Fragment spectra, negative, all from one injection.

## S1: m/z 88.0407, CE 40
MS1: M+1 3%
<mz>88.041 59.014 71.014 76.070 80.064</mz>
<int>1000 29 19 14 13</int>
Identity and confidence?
Ion C3H6NO2-, likely [M-H]- of C3H7NO2; structure open. Elutes at 8.9 min.
Fragment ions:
88.041 C3H6NO2- precursor
71.014 C3H3O2- loss of NH3
59.014 C2H3O2- loss of CH3N
Chance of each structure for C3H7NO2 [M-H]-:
0.41 beta-Alanine, NCCC(=O)O
0.04 Alanine, CC(N)C(=O)O
0.55 not listed

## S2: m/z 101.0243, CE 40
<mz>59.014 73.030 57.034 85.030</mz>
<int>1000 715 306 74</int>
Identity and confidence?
The ion is C4H5O3-. Possibly formed in the source. Elutes at 8.9 min.
Fragment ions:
73.030 C3H5O2- loss of CO
59.014 C2H3O2- loss of C2H2O
57.034 C3H5O- loss of CO2

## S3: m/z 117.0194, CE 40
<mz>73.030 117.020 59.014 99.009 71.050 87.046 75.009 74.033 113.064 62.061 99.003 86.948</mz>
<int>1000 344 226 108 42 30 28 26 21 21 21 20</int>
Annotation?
The ion is C4H5O4-. Elutes at 8.9 min.
Fragment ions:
117.020 C4H5O4- precursor
99.009 C4H3O3- loss of H2O
73.030 C3H5O2- loss of CO2
59.014 C2H3O2- loss of C2H2O2

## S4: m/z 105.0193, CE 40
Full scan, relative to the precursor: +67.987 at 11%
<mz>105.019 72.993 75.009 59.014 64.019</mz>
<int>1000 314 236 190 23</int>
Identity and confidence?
The ion is C3H5O4-. Elutes at 9.0 min.
Fragment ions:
105.019 C3H5O4- precursor
75.009 C2H3O3- loss of CH2O
72.993 C2HO3- loss of CH4O
59.014 C2H3O2- loss of CH2O2

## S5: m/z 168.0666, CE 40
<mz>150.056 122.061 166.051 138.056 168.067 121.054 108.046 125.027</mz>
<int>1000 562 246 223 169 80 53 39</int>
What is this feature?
C8H11NO3, seen as [M-H]-. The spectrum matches pyridoxine, Cc1ncc(CO)c(CO)c1O (MSI level 2). No standard was run, so an isomer is possible. Elutes at 9.0 min.
Fragment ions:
168.067 C8H10NO3- precursor
150.056 C8H8NO2- loss of H2O
138.056 C7H8NO2- loss of CH2O
122.061 C7H8NO- loss of CH2O2
108.046 C6H6NO- loss of C2H4O2

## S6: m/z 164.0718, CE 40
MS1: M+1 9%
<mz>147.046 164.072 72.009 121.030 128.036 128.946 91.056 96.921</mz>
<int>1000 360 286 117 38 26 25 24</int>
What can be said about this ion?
[M-H]- of C9H11NO2: Phenylalanine, NC(Cc1ccccc1)C(=O)O, or an isomer much like it. Class: Carboxylic acids and derivatives. Elutes at 9.0 min.
Fragment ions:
164.072 C9H10NO2- precursor
147.046 C9H7O2- loss of NH3
121.030 C7H5O2- loss of C2H5N
72.009 C2H2NO2- loss of C7H8
Chance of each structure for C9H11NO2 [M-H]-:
0.48 Phenylalanine, NC(Cc1ccccc1)C(=O)O
0.52 not listed

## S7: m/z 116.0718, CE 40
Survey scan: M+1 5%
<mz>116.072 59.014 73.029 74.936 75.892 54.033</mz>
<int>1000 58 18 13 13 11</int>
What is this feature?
The ion is C5H10NO2-. Elutes at 9.1 min.
Fragment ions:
116.072 C5H10NO2- precursor
73.029 C3H5O2- loss of C2H5N
59.014 C2H3O2- loss of C3H7N

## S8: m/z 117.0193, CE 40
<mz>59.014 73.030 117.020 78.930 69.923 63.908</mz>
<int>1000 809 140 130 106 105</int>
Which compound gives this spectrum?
The ion is C4H5O4-. Elutes at 9.1 min.
Fragment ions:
117.020 C4H5O4- precursor
73.030 C3H5O2- loss of CO2
59.014 C2H3O2- loss of C2H2O2

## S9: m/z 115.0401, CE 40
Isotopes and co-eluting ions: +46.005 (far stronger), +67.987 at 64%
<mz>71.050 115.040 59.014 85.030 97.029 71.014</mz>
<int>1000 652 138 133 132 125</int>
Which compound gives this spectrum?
Ion C5H7O3-, likely [M-H]- of C5H8O3; structure open. Elutes at 9.2 min.
Fragment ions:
115.040 C5H7O3- precursor
97.029 C5H5O2- loss of H2O
85.030 C4H5O2- loss of CH2O
71.050 C4H7O- loss of CO2
71.014 C3H3O2- loss of C2H4O
59.014 C2H3O2- loss of C3H4O
Chance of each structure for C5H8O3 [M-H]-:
0.29 3-Oxopentanoic acid, CCC(=O)CC(=O)O
0.07 5-oxopentanoate, O=CCCCC(=O)O
0.06 4-hydroxypent-2-enoic acid, CC(O)C=CC(=O)O
0.58 not listed

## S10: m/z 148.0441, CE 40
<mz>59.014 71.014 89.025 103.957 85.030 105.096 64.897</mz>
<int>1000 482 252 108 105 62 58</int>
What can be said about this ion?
Ion C5H10NO2S-, likely [M-H]- of C5H11NO2S; structure open. Elutes at 9.2 min.
Fragment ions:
85.030 C4H5O2- loss of CH5NS
71.014 C3H3O2- loss of C2H7NS
59.014 C2H3O2- loss of C3H7NS
Chance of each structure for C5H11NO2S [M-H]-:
0.38 Methionine, CSCCC(N)C(=O)O
0.05 1-aci-nitro-omega-(methylsulfanyl)alkane, CSCCCC=[N+]([O-])O
0.57 not listed

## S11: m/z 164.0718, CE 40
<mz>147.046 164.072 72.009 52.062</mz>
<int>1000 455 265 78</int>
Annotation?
Ion C9H10NO2-, likely [M-H]- of C9H11NO2; structure open. Elutes at 9.3 min.
Fragment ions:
164.072 C9H10NO2- precursor
147.046 C9H7O2- loss of NH3
72.009 C2H2NO2- loss of C7H8
Chance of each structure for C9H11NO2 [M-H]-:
0.16 Phenylalanine, NC(Cc1ccccc1)C(=O)O
0.84 not listed

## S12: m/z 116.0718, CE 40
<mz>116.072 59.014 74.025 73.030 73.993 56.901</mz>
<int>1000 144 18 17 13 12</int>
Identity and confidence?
The ion is C5H10NO2-. Class: Carboxylic acids and derivatives. Elutes at 9.3 min.
Fragment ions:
116.072 C5H10NO2- precursor
74.025 C2H4NO2- loss of C3H6
73.030 C3H5O2- loss of C2H5N
59.014 C2H3O2- loss of C3H7N

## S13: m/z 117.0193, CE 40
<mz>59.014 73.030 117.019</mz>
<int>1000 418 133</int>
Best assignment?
The ion is C4H5O4-. Elutes at 9.3 min.
Fragment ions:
117.019 C4H5O4- precursor
73.030 C3H5O2- loss of CO2
59.014 C2H3O2- loss of C2H2O2

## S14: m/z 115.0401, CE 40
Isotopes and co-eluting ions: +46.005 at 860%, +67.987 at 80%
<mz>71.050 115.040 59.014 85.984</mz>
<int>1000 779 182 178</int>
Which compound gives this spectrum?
Ion C5H7O3-, likely [M-H]- of C5H8O3; structure open. Elutes at 9.4 min.
Fragment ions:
115.040 C5H7O3- precursor
71.050 C4H7O- loss of CO2
59.014 C2H3O2- loss of C3H4O
Chance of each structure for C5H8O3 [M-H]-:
0.30 3-Oxopentanoic acid, CCC(=O)CC(=O)O
0.07 5-oxopentanoate, O=CCCCC(=O)O
0.07 4-hydroxypent-2-enoic acid, CC(O)C=CC(=O)O
0.56 not listed

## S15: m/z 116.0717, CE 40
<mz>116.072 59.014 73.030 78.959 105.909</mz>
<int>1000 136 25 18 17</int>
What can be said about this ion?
The ion is C5H10NO2-. Elutes at 9.5 min.
Fragment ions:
116.072 C5H10NO2- precursor
73.030 C3H5O2- loss of C2H5N
59.014 C2H3O2- loss of C3H7N

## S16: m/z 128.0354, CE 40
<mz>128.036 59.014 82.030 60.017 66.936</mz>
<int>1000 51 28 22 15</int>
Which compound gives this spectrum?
The ion is C5H6NO3-. Elutes at 9.5 min.
Fragment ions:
128.036 C5H6NO3- precursor
82.030 C4H4NO- loss of CH2O2
59.014 C2H3O2- loss of C3H3NO

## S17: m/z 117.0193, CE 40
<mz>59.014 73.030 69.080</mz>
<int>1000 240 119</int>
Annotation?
The ion is C4H5O4-. Elutes at 9.6 min.
Fragment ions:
73.030 C3H5O2- loss of CO2
59.014 C2H3O2- loss of C2H2O2

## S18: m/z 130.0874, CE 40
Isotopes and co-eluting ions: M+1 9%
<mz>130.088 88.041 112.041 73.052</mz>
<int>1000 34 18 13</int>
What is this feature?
The ion is C6H12NO2-. Elutes at 9.7 min.
Fragment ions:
130.088 C6H12NO2- precursor
88.041 C3H6NO2- loss of C3H6

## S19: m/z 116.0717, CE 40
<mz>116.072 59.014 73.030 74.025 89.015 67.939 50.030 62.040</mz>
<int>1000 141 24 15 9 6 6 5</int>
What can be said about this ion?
The ion is C5H10NO2-. Class: Carboxylic acids and derivatives. Elutes at 9.7 min.
Fragment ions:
116.072 C5H10NO2- precursor
74.025 C2H4NO2- loss of C3H6
73.030 C3H5O2- loss of C2H5N
59.014 C2H3O2- loss of C3H7N

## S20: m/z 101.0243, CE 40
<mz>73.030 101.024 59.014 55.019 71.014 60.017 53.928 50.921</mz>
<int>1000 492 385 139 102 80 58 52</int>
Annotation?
The ion is C4H5O3-. Elutes at 9.7 min.
Fragment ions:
101.024 C4H5O3- precursor
73.030 C3H5O2- loss of CO
71.014 C3H3O2- loss of CH2O
59.014 C2H3O2- loss of C2H2O
55.019 C3H3O- loss of CH2O2

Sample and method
Species: Mus musculus
Acquired on: Thermo Q Exactive Plus Orbitrap
Study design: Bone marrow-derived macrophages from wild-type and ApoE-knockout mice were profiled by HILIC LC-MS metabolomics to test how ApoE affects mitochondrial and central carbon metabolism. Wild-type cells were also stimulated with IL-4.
Sample metadata: genotype: ApoE knockout; material: bone marrow-derived macrophages; treatment: untreated; chromatography: HILIC; XBridge Amide (100 x 4.6mm, 3.5um)
Project: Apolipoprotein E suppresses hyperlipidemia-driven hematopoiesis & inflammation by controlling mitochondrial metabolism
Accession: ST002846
